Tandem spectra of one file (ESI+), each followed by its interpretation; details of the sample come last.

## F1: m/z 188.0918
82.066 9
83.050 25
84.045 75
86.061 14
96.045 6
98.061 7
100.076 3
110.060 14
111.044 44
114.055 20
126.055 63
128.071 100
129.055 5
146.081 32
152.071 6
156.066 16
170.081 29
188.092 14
Ion formula C8H14NO4+; adduct and structure open. Class: Organooxygen compounds. Possibly formed in the source. (p = 1.00). It comes off at 92 s.
Assigned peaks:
- 82.066 C5H8N+ loss of C3H6O4
- 83.050 C5H7O+ loss of C3H7NO3
- 84.045 C4H6NO+ loss of C4H8O3
- 86.061 C4H8NO+ loss of C4H6O3
- 96.045 C5H6NO+ loss of C3H8O3
- 98.061 C5H8NO+ loss of C3H6O3
- 110.060 C6H8NO+ loss of C2H6O3
- 111.044 C6H7O2+ loss of C2H7NO2
- 114.055 C5H8NO2+ loss of C3H6O2
- 126.055 C6H8NO2+ loss of C2H6O2
- 128.071 C6H10NO2+ loss of C2H4O2
- 129.055 C6H9O3+ loss of C2H5NO
- 146.081 C6H12NO3+ loss of C2H2O
- 152.071 C8H10NO2+ loss of 2 H2O
- 156.066 C7H10NO3+ loss of CH4O
- 170.081 C8H12NO3+ loss of H2O
- 188.092 precursor

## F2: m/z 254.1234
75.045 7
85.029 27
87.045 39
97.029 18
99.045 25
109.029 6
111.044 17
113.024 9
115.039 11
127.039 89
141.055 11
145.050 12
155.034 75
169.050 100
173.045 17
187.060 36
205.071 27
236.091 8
Ion C9H20NO7+, likely [M+NH4]+ of C9H16O7; structure open. (p = 0.99). It comes off at 92 s.
Assigned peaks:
- 75.045 C3H7O2+ loss of C6H13NO5
- 85.029 C4H5O2+ loss of C5H15NO5
- 87.045 C4H7O2+ loss of C5H13NO5
- 97.029 C5H5O2+ loss of C4H15NO5
- 99.045 C5H7O2+ loss of C4H13NO5
- 109.029 C6H5O2+ loss of C3H15NO5
- 111.044 C6H7O2+ loss of C3H13NO5
- 113.024 C5H5O3+ loss of C4H15NO4
- 115.039 C5H7O3+ loss of C4H13NO4
- 127.039 C6H7O3+ loss of C3H13NO4
- 141.055 C7H9O3+ loss of C2H11NO4
- 145.050 C6H9O4+ loss of C3H11NO3
- 155.034 C7H7O4+ loss of C2H13NO3
- 169.050 C8H9O4+ loss of CH11NO3
- 173.045 C7H9O5+ loss of C2H11NO2
- 187.060 C8H11O5+ loss of CH9NO2
- 205.071 C8H13O6+ loss of CH7NO

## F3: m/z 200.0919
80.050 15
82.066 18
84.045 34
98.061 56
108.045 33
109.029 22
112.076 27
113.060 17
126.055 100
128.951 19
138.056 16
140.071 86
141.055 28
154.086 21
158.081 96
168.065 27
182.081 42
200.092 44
Ion formula C9H14NO4+; adduct and structure open. (p = 1.00). It comes off at 92 s.
Assigned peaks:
- 80.050 C5H6N+ loss of C4H8O4
- 82.066 C5H8N+ loss of C4H6O4
- 84.045 C4H6NO+ loss of C5H8O3
- 98.061 C5H8NO+ loss of C4H6O3
- 108.045 C6H6NO+ loss of C3H8O3
- 109.029 C6H5O2+ loss of C3H9NO2
- 112.076 C6H10NO+ loss of C3H4O3
- 113.060 C6H9O2+ loss of C3H5NO2
- 126.055 C6H8NO2+ loss of C3H6O2
- 138.056 C7H8NO2+ loss of C2H6O2
- 140.071 C7H10NO2+ loss of C2H4O2
- 141.055 C7H9O3+ loss of C2H5NO
- 154.086 C8H12NO2+ loss of CH2O2
- 158.081 C7H12NO3+ loss of C2H2O
- 168.065 C8H10NO3+ loss of CH4O
- 182.081 C9H12NO3+ loss of H2O
- 200.092 precursor

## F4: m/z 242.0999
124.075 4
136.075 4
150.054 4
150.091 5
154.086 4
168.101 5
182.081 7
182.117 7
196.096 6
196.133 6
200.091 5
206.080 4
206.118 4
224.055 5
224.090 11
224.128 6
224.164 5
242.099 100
Ion C9H17NNaO5+, likely [M+Na]+ of C9H17NO5; structure open. Class: Organooxygen compounds. Another ion of the same compound would help confirm this. (p = 0.93). It comes off at 93 s.
Assigned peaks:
- 124.075 C7H10NO+ loss of C2H7NaO4
- 136.075 C8H10NO+ loss of CH7NaO4
- 150.054 C8H8NO2+ loss of CH9NaO3
- 150.091 C9H12NO+ loss of H5NaO4
- 154.086 C8H12NO2+ loss of CH5NaO3
- 196.096 C8H15NNaO3+ loss of CH2O2
- 224.090 C9H15NNaO4+ loss of H2O
- 242.099 precursor

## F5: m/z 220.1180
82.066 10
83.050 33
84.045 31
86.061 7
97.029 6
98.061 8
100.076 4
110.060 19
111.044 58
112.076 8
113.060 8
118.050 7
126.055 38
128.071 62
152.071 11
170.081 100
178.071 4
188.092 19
Ion formula C9H18NO5+; adduct and structure open. (p = 1.00). It comes off at 94 s.
Assigned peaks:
- 82.066 C5H8N+ loss of C4H10O5
- 83.050 C5H7O+ loss of C4H11NO4
- 84.045 C4H6NO+ loss of C5H12O4
- 86.061 C4H8NO+ loss of C5H10O4
- 97.029 C5H5O2+ loss of C4H13NO3
- 98.061 C5H8NO+ loss of C4H10O4
- 110.060 C6H8NO+ loss of C3H10O4
- 111.044 C6H7O2+ loss of C3H11NO3
- 112.076 C6H10NO+ loss of C3H8O4
- 113.060 C6H9O2+ loss of C3H9NO3
- 118.050 C4H8NO3+ loss of C5H10O2
- 126.055 C6H8NO2+ loss of C3H10O3
- 128.071 C6H10NO2+ loss of C3H8O3
- 152.071 C8H10NO2+ loss of CH8O3
- 170.081 C8H12NO3+ loss of CH6O2
- 188.092 C8H14NO4+ loss of CH4O

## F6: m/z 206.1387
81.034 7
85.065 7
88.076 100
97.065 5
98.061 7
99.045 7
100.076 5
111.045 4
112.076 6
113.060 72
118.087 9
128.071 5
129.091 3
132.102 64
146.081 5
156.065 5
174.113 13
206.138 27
Ion formula C9H20NO4+; adduct and structure open. (p = 0.98). It comes off at 94 s.
Assigned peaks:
- 81.034 C5H5O+ loss of C4H15NO3
- 85.065 C5H9O+ loss of C4H11NO3
- 88.076 C4H10NO+ loss of C5H10O3
- 97.065 C6H9O+ loss of C3H11NO3
- 98.061 C5H8NO+ loss of C4H12O3
- 99.045 C5H7O2+ loss of C4H13NO2
- 100.076 C5H10NO+ loss of C4H10O3
- 112.076 C6H10NO+ loss of C3H10O3
- 113.060 C6H9O2+ loss of C3H11NO2
- 118.087 C5H12NO2+ loss of C4H8O2
- 128.071 C6H10NO2+ loss of C3H10O2
- 132.102 C6H14NO2+ loss of C3H6O2
- 146.081 C6H12NO3+ loss of C3H8O
- 174.113 C8H16NO3+ loss of CH4O
- 206.138 precursor

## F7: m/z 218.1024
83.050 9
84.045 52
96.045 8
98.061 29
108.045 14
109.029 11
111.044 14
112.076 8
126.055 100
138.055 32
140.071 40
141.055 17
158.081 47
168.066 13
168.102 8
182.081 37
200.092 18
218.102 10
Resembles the [M+H-H2O]+ spectrum of N-Acetyl-D-Mannosamine (CC(=O)NC(C=O)C(O)C(O)C(O)CO, m/z 204.0866); the precursor differs by +CH2. 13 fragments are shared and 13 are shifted. That gives C9H16NO5+. Treat the relationship as a lead only. It comes off at 94 s.
Assigned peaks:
- 83.050 C5H7O+ loss of C4H9NO4
- 84.045 C4H6NO+ loss of C5H10O4
- 96.045 C5H6NO+ loss of C4H10O4
- 98.061 C5H8NO+ loss of C4H8O4
- 108.045 C6H6NO+ loss of C3H10O4
- 109.029 C6H5O2+ loss of C3H11NO3
- 111.044 C6H7O2+ loss of C3H9NO3
- 112.076 C6H10NO+ loss of C3H6O4
- 126.055 C6H8NO2+ loss of C3H8O3
- 138.055 C7H8NO2+ loss of C2H8O3
- 140.071 C7H10NO2+ loss of C2H6O3
- 141.055 C7H9O3+ loss of C2H7NO2
- 158.081 C7H12NO3+ loss of C2H4O2
- 168.066 C8H10NO3+ loss of CH6O2
- 182.081 C9H12NO3+ loss of 2 H2O
- 200.092 C9H14NO4+ loss of H2O
- 218.102 precursor

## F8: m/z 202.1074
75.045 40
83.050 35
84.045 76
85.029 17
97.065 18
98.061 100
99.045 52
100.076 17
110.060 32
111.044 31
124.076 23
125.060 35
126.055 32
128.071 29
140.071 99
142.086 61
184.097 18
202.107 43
Ion formula C9H16NO4+; adduct and structure open. Possibly formed in the source. (p = 1.00). It comes off at 95 s.
Assigned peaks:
- 75.045 C3H7O2+ loss of C6H9NO2
- 83.050 C5H7O+ loss of C4H9NO3
- 84.045 C4H6NO+ loss of C5H10O3
- 85.029 C4H5O2+ loss of C5H11NO2
- 97.065 C6H9O+ loss of C3H7NO3
- 98.061 C5H8NO+ loss of C4H8O3
- 99.045 C5H7O2+ loss of C4H9NO2
- 100.076 C5H10NO+ loss of C4H6O3
- 110.060 C6H8NO+ loss of C3H8O3
- 111.044 C6H7O2+ loss of C3H9NO2
- 124.076 C7H10NO+ loss of C2H6O3
- 125.060 C7H9O2+ loss of C2H7NO2
- 126.055 C6H8NO2+ loss of C3H8O2
- 128.071 C6H10NO2+ loss of C3H6O2
- 140.071 C7H10NO2+ loss of C2H6O2
- 142.086 C7H12NO2+ loss of C2H4O2
- 184.097 C9H14NO3+ loss of H2O
- 202.107 precursor

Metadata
Source given for the study: environmental samples
Instrument: Q Exactive
Preparation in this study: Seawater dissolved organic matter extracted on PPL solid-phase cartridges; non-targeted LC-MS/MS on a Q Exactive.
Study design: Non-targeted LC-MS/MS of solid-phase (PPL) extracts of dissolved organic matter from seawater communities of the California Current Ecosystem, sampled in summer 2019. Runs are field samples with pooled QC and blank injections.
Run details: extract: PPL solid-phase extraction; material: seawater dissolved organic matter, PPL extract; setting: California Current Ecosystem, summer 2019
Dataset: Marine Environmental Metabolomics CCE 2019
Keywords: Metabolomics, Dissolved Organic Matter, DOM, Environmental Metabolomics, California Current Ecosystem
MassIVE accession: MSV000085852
